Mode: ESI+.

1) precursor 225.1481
149.096	100	C10H13O+ loss of C3H8O2
119.085	47	C9H11+
189.127	37	C13H17O+ loss of 2 H2O
128.007	26
161.132	24	C12H17+ loss of CH2O2 + H2O
94.029	24
99.044	19	C5H7O2+
171.117	19	C13H15+ loss of 3 H2O
207.137	18
107.085	18	C8H11+
131.085	18	C10H11+ loss of C3H10O3
111.055	18
147.116	17	C11H15+ loss of C2H6O3
105.070	16	C8H9+
121.101	15	C9H13+
123.080	10	C8H11O+
145.101	10	C11H13+ loss of C2H8O3
109.065	9	C7H9O+
95.085	9	C7H11+
159.117	8	C12H15+ loss of CH6O3
139.111	8	C9H15O+ loss of C4H6O2
98.060	8
133.101	8	C10H13+ loss of C3H8O3
137.096	7	C9H13O+ loss of C4H8O2
81.070	7	C6H9+
91.054	7	C7H7+
165.127	6	C11H17O+ loss of C2H4O2
93.070	6	C7H9+
Ion C13H21O3+, likely [M+H]+ of C13H20O3; structure open. Observed at 2.4 min.

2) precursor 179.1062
179.106	100	precursor
133.101	38	C10H13+ loss of CH2O2
151.075	23	C9H11O2+ loss of C2H4
161.096	20	C11H13O+ loss of H2O
107.085	19	C8H11+ loss of C3H4O2
109.028	11	C6H5O2+ loss of C5H10
105.070	10	C8H9+ loss of C3H6O2
147.044	8
93.070	8	C7H9+ loss of C4H6O2
119.049	7	C8H7O+ loss of C3H8O
91.054	6	C7H7+ loss of C4H8O2
137.059	6	C8H9O2+ loss of C3H6
119.085	5	C9H11+ loss of C2H4O2
135.117	4	C10H15+ loss of CO2
121.065	4	C8H9O+ loss of C3H6O
151.111	3	C10H15O+ loss of CO
133.065	3	C9H9O+ loss of C2H6O
137.096	3	C9H13O+ loss of C2H2O
109.065	2	C7H9O+ loss of C4H6O
95.049	2	C6H7O+ loss of C5H8O
109.101	2	C8H13+ loss of C3H2O2
81.070	2	C6H9+ loss of C5H6O2
95.085	2	C7H11+ loss of C4H4O2
123.044	2	C7H7O2+ loss of C4H8
121.101	2	C9H13+ loss of C2H2O2
79.054	2	C6H7+
161.060	1
123.080	1
Ion formula C11H15O2+; adduct and structure open. May be an in-source fragment. Observed at 2.4 min.

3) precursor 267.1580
267.157	100	precursor
119.085	95	C9H11+
189.127	92	C13H17O+ loss of C2H6O3
203.143	86	C14H19O+ loss of CH2O2 + H2O
161.132	78	C12H17+
207.137	67	C13H19O2+ loss of C2H4O2
249.147	65
231.138	64	C15H19O2+ loss of 2 H2O
171.116	60	C13H15+ loss of C2H8O4
147.117	57	C11H15+
107.085	57	C8H11+
133.101	53	C10H13+
147.080	52	C10H11O+
121.101	52	C9H13+
161.096	48	C11H13O+
81.070	47	C6H9+
95.085	45	C7H11+
93.070	42	C7H9+
105.070	42	C8H9+
145.101	41	C11H13+
185.132	36	C14H17+ loss of CH6O4
189.091	36	C12H13O2+ loss of C3H10O2
165.090	31	C10H13O2+
109.101	28	C8H13+
183.101	28	C10H15O3+ loss of C5H8O
109.065	28	C7H9O+
153.066	26
135.080	25	C9H11O+
Ion formula C15H23O4+; adduct and structure open. Observed at 3.0 min.

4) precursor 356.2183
86.096	100	C5H12N+
132.102	46	C6H14NO2+
197.128	33	C10H17N2O2+
84.044	13	C4H6NO+
129.066	4	C5H9N2O2+
141.066	4
225.123	3
Ion formula C17H30N3O5+; adduct and structure open. Observed at 2.6 min.

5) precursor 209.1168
151.112	100	C10H15O+ loss of C2H2O2
107.085	99	C8H11+
135.117	93	C10H15+ loss of C2H2O3
95.085	93	C7H11+
191.143	92
93.070	92	C7H9+
109.101	85	C8H13+
163.111	81	C11H15O+ loss of CH2O2
145.101	71	C11H13+ loss of CH2O2 + H2O
121.101	50	C9H13+ loss of C3H4O3
79.054	48	C6H7+
81.070	48	C6H9+
121.065	46	C8H9O+ loss of C4H8O2
109.065	43	C7H9O+
135.080	36	C9H11O+ loss of C3H6O2
149.060	34	C9H9O2+ loss of C3H8O
133.101	32	C10H13+ loss of C2H4O3
173.132	32
119.085	26	C9H11+ loss of C3H6O3
149.096	24	C10H13O+ loss of C2H4O2
95.049	23	C6H7O+
149.132	23
91.054	22	C7H7+
107.049	22	C7H7O+
99.080	22	C6H11O+
105.070	21	C8H9+
106.041	21	C7H6O+•
117.070	20	C9H9+ loss of C3H8O3
Ion formula C12H17O3+; adduct and structure open. Observed at 3.1 min.

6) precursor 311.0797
311.080	100	precursor
156.076	79	C6H10N3O2+ from *Nc1cc(OC)nc(OC)n1
156.011	68	C6H6NO2S+ from *S(=O)(=O)c1ccc(N)cc1
108.044	38	C6H6NO+
245.103	23	C12H13N4O2+ loss of H2O2S
218.023	12	C6H8N3O4S+ from *S(=O)(=O)Nc1cc(OC)nc(OC)n1
155.069	5
230.079	4
173.058	4
92.049	4	C6H6N+ from *c1ccc(N)cc1
154.061	4	C6H8N3O2+ from *Nc1cc(OC)nc(OC)n1
275.200	4
127.050	3	C5H7N2O2+
110.060	2	C6H8NO+
236.033	2
[M+H]+ of Sulfadimethoxine (C12H14N4O4S); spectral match. O=S(=O)(Nc1cc(OC)nc(OC)n1)c1ccc(N)cc1. (Benzenoids > Benzene and substituted derivatives). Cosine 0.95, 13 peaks. Observed at 2.9 min.

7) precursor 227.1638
125.096	100	C8H13O+
149.096	35	C10H13O+ loss of C3H10O2
209.153	35	C13H21O2+ loss of H2O
191.142	22	C13H19O+ loss of 2 H2O
153.091	21	C9H13O2+ loss of C4H10O
151.111	19	C10H15O+ loss of C3H8O2
107.085	19	C8H11+
121.101	13	C9H13+
163.148	10	C12H19+ loss of CH2O2 + H2O
109.101	9	C8H13+
95.085	8	C7H11+
149.132	8	C11H17+ loss of C2H6O3
173.132	8	C13H17+ loss of 3 H2O
83.049	8	C5H7O+
135.080	7
99.080	7	C6H11O+
133.101	7	C10H13+ loss of C3H10O3
97.101	6	C7H13+
93.070	5	C7H9+
111.080	5	C7H11O+
81.070	5	C6H9+
83.085	4
109.064	3
147.117	3
135.116	3
137.096	3
97.065	3
139.111	3
Ion C13H23O3+, likely [M+H]+ of C13H22O3; structure open. Observed at 2.1 min.

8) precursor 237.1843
133.101	100	C10H13+
151.111	58	C10H15O+ loss of C5H10O
81.070	46	C6H9+
93.070	43	C7H9+
127.111	34	C8H15O+
107.085	32	C8H11+
121.101	30	C9H13+
105.070	27	C8H9+
123.117	25	C9H15+
145.101	25
109.101	23	C8H13+
237.183	21	precursor
159.117	20	C12H15+ loss of C3H10O2
95.085	20	C7H11+
219.174	19	C15H23O+ loss of H2O
196.091	19
135.116	17	C10H15+
147.117	17	C11H15+ loss of C4H10O2
119.085	17	C9H11+
83.049	16	C5H7O+
109.065	15	C7H9O+
131.085	15
201.163	14	C15H21+ loss of 2 H2O
189.091	13
219.100	13
153.127	11	C10H17O+ loss of C5H8O
99.080	11	C6H11O+
139.111	10	C9H15O+ loss of C6H10O
Ion formula C15H25O2+; adduct and structure open. Observed at 2.4 min.

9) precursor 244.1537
227.127	100	C12H19O4+ loss of NH3
163.111	45	C11H15O+ loss of CH7NO3
135.117	25	C10H15+
145.101	12	C11H13+ loss of CH9NO4
181.122	11	C11H17O2+ loss of CH5NO2
95.085	10	C7H11+
107.085	6	C8H11+
93.070	6	C7H9+
121.101	6	C9H13+
81.070	4
119.085	3
109.101	3
79.054	3
209.117	3
107.049	2
Ion formula C12H22NO4+; adduct and structure open. Observed at 3.1 min.

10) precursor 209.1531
109.101	100	C8H13+
151.111	94	C10H15O+ loss of C3H6O
191.143	91	C13H19O+ loss of H2O
107.085	29	C8H11+
173.132	29	C13H17+ loss of 2 H2O
109.065	26	C7H9O+
209.153	23	precursor
135.080	20	C9H11O+ loss of C4H10O
149.132	19	C11H17+ loss of C2H4O2
121.101	19	C9H13+ loss of C4H8O2
95.085	18	C7H11+
81.070	17	C6H9+
93.070	16	C7H9+
121.065	16	C8H9O+ loss of C5H12O
133.101	14	C10H13+ loss of C3H8O2
149.060	14
149.096	11	C10H13O+ loss of C3H8O
131.085	11	C10H11+ loss of C3H10O2
163.148	10	C12H19+ loss of CH2O2
147.117	9	C11H15+ loss of C2H6O2
106.041	9
99.080	9	C6H11O+
97.065	8	C6H9O+
125.096	8	C8H13O+ loss of C5H8O
123.080	7	C8H11O+ loss of C5H10O
83.049	7	C5H7O+
105.070	7	C8H9+
91.054	7	C7H7+
Ion formula C13H21O2+; adduct and structure open. Observed at 3.1 min.

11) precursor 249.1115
249.112	100	precursor
159.080	30	C11H11O+ loss of C3H6O3
187.075	23	C12H11O2+ loss of C2H6O2
131.085	14	C10H11+
189.091	14	C12H13O2+ loss of C2H4O2
204.078	14	C12H12O3+•
129.070	11	C10H9+
231.101	10	C14H15O3+ loss of H2O
161.096	9	C11H13O+ loss of C3H4O3
171.080	7	C12H11O+ loss of C2H6O3
157.065	6	C11H9O+ loss of C3H8O3
203.070	5	C12H11O3+ loss of C2H6O
216.078	5	C13H12O3+•
170.072	4	C12H10O+•
144.057	4	C10H8O+•
145.064	4	C10H9O+
199.075	4	C13H11O2+ loss of CH6O2
143.085	4	C11H11+
173.059	4	C11H9O2+ loss of C3H8O2
141.069	3	C11H9+
221.116	3	C13H17O3+ loss of CO
128.062	3	C10H8+•
219.101	3	C13H15O3+ loss of CH2O
174.067	2
115.054	2	C9H7+
198.067	2
133.064	2	C9H9O+
153.070	2	C12H9+ loss of C2H8O4
Ion formula C14H17O4+; adduct and structure open. Observed at 2.3 min.

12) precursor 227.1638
109.101	100	C8H13+
149.132	23	C11H17+ loss of C2H6O3
133.101	22	C10H13+ loss of C3H10O3
107.085	15	C8H11+
121.101	15	C9H13+
191.143	14	C13H19O+ loss of 2 H2O
173.132	13	C13H17+ loss of 3 H2O
127.112	13	C8H15O+
93.070	11	C7H9+
95.085	10	C7H11+
81.070	9	C6H9+
209.153	8	C13H21O2+ loss of H2O
86.096	7
99.044	6	C5H7O2+
151.111	6	C10H15O+ loss of C3H8O2
85.065	6	C5H9O+
181.141	5
147.117	5	C11H15+ loss of C2H8O3
131.085	5	C10H11+ loss of C3H12O3
163.112	4	C11H15O+ loss of C2H8O2
135.117	4	C10H15+ loss of C3H8O3
125.096	4
135.080	4
123.117	3	C9H15+
142.061	3
83.049	3	C5H7O+
145.101	3
105.070	3	C8H9+
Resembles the [M+H]+ spectrum of 7-methylidene-10-oxo-4-propan-2-ylundec-5-enoic acid (C=C(C=CC(CCC(=O)O)C(C)C)CCC(C)=O, m/z 253.1798); the precursor differs by -C2H2. Ion C13H23O3+, neutral C13H22O3. The link is tentative. Observed at 3.1 min.

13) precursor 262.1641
227.127	100	C12H19O4+ loss of H2O + NH3
191.106	68	C12H15O2+ loss of H9NO3
181.122	59	C11H17O2+ loss of CH7NO3
163.111	41	C11H15O+ loss of CH9NO4
111.044	37	C6H7O2+
209.117	18	C12H17O3+ loss of 2 H2O + NH3
153.127	17	C10H17O+
109.101	12	C8H13+
135.116	9	C10H15+
173.096	9	C12H13O+ loss of H11NO4
145.101	8	C11H13+
111.080	7	C7H11O+
216.102	7
121.101	6	C9H13+
147.116	6	C11H15+
83.049	5	C5H7O+
120.081	4
121.084	4
149.096	4	C10H13O+
81.070	4
244.095	4
131.085	3
93.070	3
245.138	3
107.085	2
119.085	2
91.054	2
102.055	2
Ion C12H24NO5+, likely [M+NH4]+ of C12H20O5; structure open. Observed at 2.8 min.
Candidates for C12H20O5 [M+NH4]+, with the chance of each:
  4-Oxododecanedioic acid, O=C(O)CCCCCCCC(=O)CCC(=O)O (0.30)
  6-Oxododecanedioic acid, O=C(O)CCCCCC(=O)CCCCC(=O)O (0.04)
  other (0.66)

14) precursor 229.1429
147.117	100	C11H15+ loss of CH6O4
229.143	97	precursor
165.127	46	C11H17O+ loss of CH2O2 + H2O
123.117	43	C9H15+
81.070	34	C6H9+
109.101	25	C8H13+
175.112	25	C12H15O+ loss of 3 H2O
119.085	23	C9H11+
105.070	21	C8H9+
121.101	20	C9H13+
157.101	20	C12H13+ loss of H8O4
91.054	13	C7H7+
95.085	11	C7H11+
133.101	9	C10H13+ loss of C2H8O4
107.085	9	C8H11+
193.122	8	C12H17O2+ loss of 2 H2O
93.069	7	C7H9+
211.132	7
109.064	7	C7H9O+
97.065	7	C6H9O+
173.118	6
131.086	6
79.054	6	C6H7+
83.086	6	C6H11+
129.070	5	C10H9+
123.080	5	C8H11O+
145.101	5
151.086	4
[M+H]+ of C12H20O4. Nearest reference: FA 12:2;O2; the fit is partial. Class: fatty acid. Observed at 3.2 min.

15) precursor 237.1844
81.070	100	C6H9+
133.101	100	C10H13+
151.111	76	C10H15O+ loss of C5H10O
105.070	67	C8H9+
107.085	66	C8H11+
121.101	60	C9H13+
93.070	56	C7H9+
196.091	55
127.111	53	C8H15O+
159.117	49	C12H15+ loss of C3H10O2
109.101	47	C8H13+
95.085	46	C7H11+
145.101	45
119.085	43	C9H11+
99.080	36	C6H11O+
219.136	33
109.065	32	C7H9O+
135.116	31	C10H15+
147.117	28	C11H15+ loss of C4H10O2
161.132	26	C12H17+ loss of C3H8O2
123.117	25	C9H15+
79.054	25	C6H7+
219.173	25
201.163	25	C15H21+ loss of 2 H2O
131.085	24
177.127	21	C12H17O+ loss of C3H8O
237.181	20
91.054	20	C7H7+
Ion C15H25O2+, likely [M+H]+ of C15H24O2; structure open. Observed at 2.8 min.

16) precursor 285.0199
156.011	100	C6H6NO2S+ from *S(=O)(=O)c1ccc(N)cc1
108.044	45	C6H6NO+
285.020	14	precursor
92.049	6	C6H6N+ from *c1ccc(N)cc1
130.016	4	C4H5ClN3+ from *Nc1ccc(Cl)nn1
110.060	3	C6H8NO+
[M+H]+ of Sulfachloropyridazine (C10H9ClN4O2S); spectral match. Nc1ccc(S(=O)(=O)Nc2ccc(Cl)nn2)cc1. (Benzene and substituted derivatives). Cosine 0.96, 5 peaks. Observed at 2.3 min.

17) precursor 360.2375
325.200	100	C18H29O5+ loss of H2O + NH3
307.189	34	C18H27O4+ loss of 2 H2O + NH3
289.179	31	C18H25O3+ loss of H9NO3
235.132	23
125.096	19	C8H13O+
189.112	16	C9H17O4+
97.065	16	C6H9O+
137.096	16	C9H13O+
157.086	16	C8H13O3+
139.075	15	C8H11O2+
93.070	14	C7H9+
97.101	12	C7H13+
111.080	12	C7H11O+
217.122	11
121.065	10	C8H9O+
185.117	10	C10H17O3+
271.168	10	C18H23O2+ loss of H11NO4
107.085	9	C8H11+
81.070	8	C6H9+
83.049	8	C5H7O+
189.127	7	C13H17O+
153.091	7	C9H13O2+
109.101	7	C8H13+
233.153	7	C15H21O2+
95.049	7	C6H7O+
109.065	7	C7H9O+
135.080	6	C9H11O+
81.033	6	C5H5O+
Ion C18H34NO6+, likely [M+NH4]+ of C18H30O6; structure open. Observed at 3.2 min.

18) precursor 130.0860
130.086	100	precursor
85.028	89	C4H5O2+ loss of C2H7N
84.044	22	C4H6NO+ loss of C2H6O
87.004	17
84.081	10	C5H10N+ loss of CH2O2
112.075	8	C6H10NO+ loss of H2O
113.963	7
Ion formula C6H12NO2+; adduct and structure open. Observed at 2.2 min.

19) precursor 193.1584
135.117	100	C10H15+ loss of C3H6O
161.059	61
105.070	61	C8H9+ loss of C5H12O
193.158	58	precursor
133.065	54
175.148	54	C13H19+ loss of H2O
119.085	47	C9H11+ loss of C4H10O
109.101	46	C8H13+ loss of C5H8O
133.101	46	C10H13+ loss of C3H8O
107.085	31	C8H11+ loss of C5H10O
95.085	29	C7H11+ loss of C6H10O
137.096	21	C9H13O+ loss of C4H8
121.101	20	C9H13+ loss of C4H8O
123.080	18	C8H11O+ loss of C5H10
93.070	15	C7H9+
81.070	13	C6H9+
149.132	13	C11H17+ loss of C2H4O
91.054	11	C7H7+
151.111	11	C10H15O+ loss of C3H6
83.049	11	C5H7O+
109.065	10	C7H9O+ loss of C6H12
147.116	9	C11H15+ loss of C2H6O
165.090	9
147.064	8
151.148	8	C11H19+ loss of C2H2O
95.049	7	C6H7O+ loss of C7H14
147.081	6
115.054	6
Ion formula C13H21O+; adduct and structure open. Observed at 2.5 min.

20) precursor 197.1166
179.106	100	C11H15O2+ loss of H2O
197.117	88	precursor
135.116	51	C10H15+ loss of CH2O3
133.101	36	C10H13+ loss of CH2O2 + H2O
107.085	35	C8H11+ loss of C3H6O3
161.096	30	C11H13O+ loss of 2 H2O
93.070	11	C7H9+
105.070	6	C8H9+ loss of C3H8O3
151.111	5	C10H15O+ loss of CH2O2
121.065	4	C8H9O+ loss of C3H8O2
91.054	4	C7H7+
137.096	3	C9H13O+ loss of C2H4O2
119.085	3	C9H11+ loss of C2H6O3
95.049	3	C6H7O+
109.101	2	C8H13+ loss of C3H4O3
109.065	2	C7H9O+ loss of C4H8O2
Loliolide, C11H16O3, [M+H]+, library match (level 2). SMILES CC1(C)CC(O)CC2(C)OC(=O)C=C12. Belongs to Organoheterocyclic compounds / Benzofurans. Observed at 2.4 min.

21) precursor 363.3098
81.070	100	C6H9+
95.085	81	C7H11+
123.117	57	C9H15+
109.101	56	C8H13+
137.132	48	C10H17+
107.085	40	C8H11+
291.267	39	C20H35O+ loss of H8O4
149.132	37	C11H17+
135.117	34	C10H15+
121.101	30	C9H13+
93.070	29	C7H9+
153.127	27	C10H17O+
111.080	26	C7H11O+
83.086	25	C6H11+
309.278	23	C20H37O2+ loss of 3 H2O
147.117	23	C11H15+
165.127	21	C11H17O+
111.117	17	C8H15+
163.148	17	C12H19+
105.070	14	C8H9+
85.065	14	C5H9O+
273.257	14	C20H33+ loss of H10O5
97.101	14	C7H13+
177.163	12	C13H21+
279.268	12	C19H35O+ loss of CH8O4
155.143	12	C10H19O+
97.065	11	C6H9O+
99.080	10	C6H11O+
Ion C20H43O5+, likely [M+H]+ of C20H42O5; structure open. Observed at 3.1 min.

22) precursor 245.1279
245.127	100	precursor
120.081	72	C8H10N+
154.073	29	C7H10N2O2+•
217.133	22	C13H17N2O+ loss of CO
121.101	19	C9H13+
125.096	19	C8H13O+
97.101	17	C7H13+
131.049	15	C9H7O+
172.112	13	C12H14N+ loss of C2H3NO2
86.096	10	C5H12N+
139.111	10
189.112	10
163.112	9	C11H15O+ loss of C3H2N2O
93.070	9	C7H9+
227.128	8
98.060	8	C5H8NO+
107.085	8	C8H11+
79.054	7	C6H7+
83.085	6	C6H11+
81.070	6	C6H9+
135.116	5	C10H15+
145.101	5	C11H13+
199.144	4
112.076	4	C6H10NO+
181.122	4
191.106	3	C12H15O2+ loss of C2H2N2
95.086	3	C7H11+
119.085	3	C9H11+
Ion formula C14H17N2O2+; adduct and structure open. Class: Carboxylic acids and derivatives. May be an in-source fragment. Observed at 2.2 min.

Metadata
Mass spectrometer: Q Exactive
This injection: run type: standard; extract: methanol-water (1:1); material: tea stain extract; method: C18 reverse phase, ESI positive, Q Exactive
Dataset: phase2 1000 teeth
